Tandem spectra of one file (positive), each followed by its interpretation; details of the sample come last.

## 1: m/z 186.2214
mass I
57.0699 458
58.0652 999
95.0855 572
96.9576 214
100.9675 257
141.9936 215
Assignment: Ion formula C12H28N+; adduct and structure open. RT = 4.4 min Energy setting: 50.
Peak assignments: 57.0699 C4H9+ (loss of C8H19N); 58.0652 C3H8N+ (loss of C9H20)

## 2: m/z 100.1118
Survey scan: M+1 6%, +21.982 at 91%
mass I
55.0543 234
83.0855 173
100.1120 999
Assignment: Ion formula C6H14N+; adduct and structure open. RT = 4.4 min Energy setting: 50.
Peak assignments: 55.0543 C4H7+ (loss of C2H7N); 83.0855 C6H11+ (loss of NH3); 100.1120 precursor

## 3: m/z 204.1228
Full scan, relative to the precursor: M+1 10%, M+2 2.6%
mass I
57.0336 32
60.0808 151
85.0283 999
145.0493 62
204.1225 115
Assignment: C9H17NO4, seen as [M+H]+. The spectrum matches Acetylcarnitine, CC(=O)OC(CC(=O)[O-])C[N+](C)(C)C (MSI level 2). Compound class: Fatty Acyls. RT = 4.4 min Energy setting: 50.
Peak assignments: 57.0336 C3H5O+ (loss of C6H13NO3); 60.0808 C3H10N+ protonated trimethylamine; 85.0283 C4H5O2+ acylcarnitine marker; 145.0493 C6H9O4+ (loss of C3H9N); 204.1225 precursor

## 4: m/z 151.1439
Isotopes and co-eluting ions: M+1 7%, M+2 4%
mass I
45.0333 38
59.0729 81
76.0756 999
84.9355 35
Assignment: Ion formula C6H19N2O2+; adduct and structure open. Class: Organonitrogen compounds. RT = 4.4 min Energy setting: 50.
Peak assignments: 76.0756 C3H10NO+ (loss of C3H9NO)

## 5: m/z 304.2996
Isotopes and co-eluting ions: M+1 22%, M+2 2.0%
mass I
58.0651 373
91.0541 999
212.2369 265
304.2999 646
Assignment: [M]+ of C21H38N: Benzododecinium, CCCCCCCCCCCC[N+](C)(C)Cc1ccccc1, or an isomer much like it. Class: Benzene and substituted derivatives. RT = 4.4 min Energy setting: 50.
Ranked candidates for C21H38N [M]+: Benzododecinium, CCCCCCCCCCCC[N+](C)(C)Cc1ccccc1 97%; other 3%
Peak assignments: 58.0651 C3H8N+; 91.0541 C7H7+; 212.2369 C14H30N+ (loss of C7H8); 304.2999 precursor

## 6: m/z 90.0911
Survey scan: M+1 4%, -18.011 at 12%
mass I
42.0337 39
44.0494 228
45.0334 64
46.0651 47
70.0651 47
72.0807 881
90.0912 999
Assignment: Ion C4H12NO+, likely [M+H]+ of C4H11NO; structure open. RT = 4.4 min Energy setting: 50.
Ranked candidates for C4H11NO [M+H]+: Dimethylethanolamine, CN(C)CCO 40%; 4-Amino-1-butanol, NCCCCO 9%; 3-aminobutan-2-ol, CC(N)C(C)O 4%; other 47%
Peak assignments: 42.0337 C2H4N+ (loss of C2H8O); 44.0494 C2H6N+ (loss of C2H6O); 45.0334 C2H5O+ (loss of C2H7N); 46.0651 C2H8N+ (loss of C2H4O); 72.0807 C4H10N+ (loss of H2O); 90.0912 precursor

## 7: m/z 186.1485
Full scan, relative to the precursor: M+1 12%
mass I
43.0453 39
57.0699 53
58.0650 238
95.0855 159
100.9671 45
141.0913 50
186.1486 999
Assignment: Ion formula C10H20NO2+; adduct and structure open. RT = 4.4 min Energy setting: 50.
Peak assignments: 57.0699 C4H9+ (loss of C6H11NO2); 58.0650 C3H8N+ (loss of C7H12O2); 95.0855 C7H11+ (loss of C3H9NO2); 141.0913 C8H13O2+ (loss of C2H7N); 186.1486 precursor

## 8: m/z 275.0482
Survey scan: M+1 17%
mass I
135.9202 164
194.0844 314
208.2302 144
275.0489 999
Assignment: C13H10N2O3S, seen as [M+H]+; assigned to Ensulizole, O=S(=O)(O)c1ccc2nc(-c3ccccc3)[nH]c2c1. RT = 4.4 min Energy setting: 50.
Ranked candidates for C13H10N2O3S [M+H]+: Ensulizole, O=S(=O)(O)c1ccc2nc(-c3ccccc3)[nH]c2c1 93%; other 7%
Peak assignments: 194.0844 C13H10N2+•; 275.0489 precursor

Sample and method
Sample origin: Homo sapiens (uninfected)
MS platform: Thermo Orbitrap Exploris 240
Time: 8 h
Material: red blood cells
Health: uninfected
Dose: 41 µM
This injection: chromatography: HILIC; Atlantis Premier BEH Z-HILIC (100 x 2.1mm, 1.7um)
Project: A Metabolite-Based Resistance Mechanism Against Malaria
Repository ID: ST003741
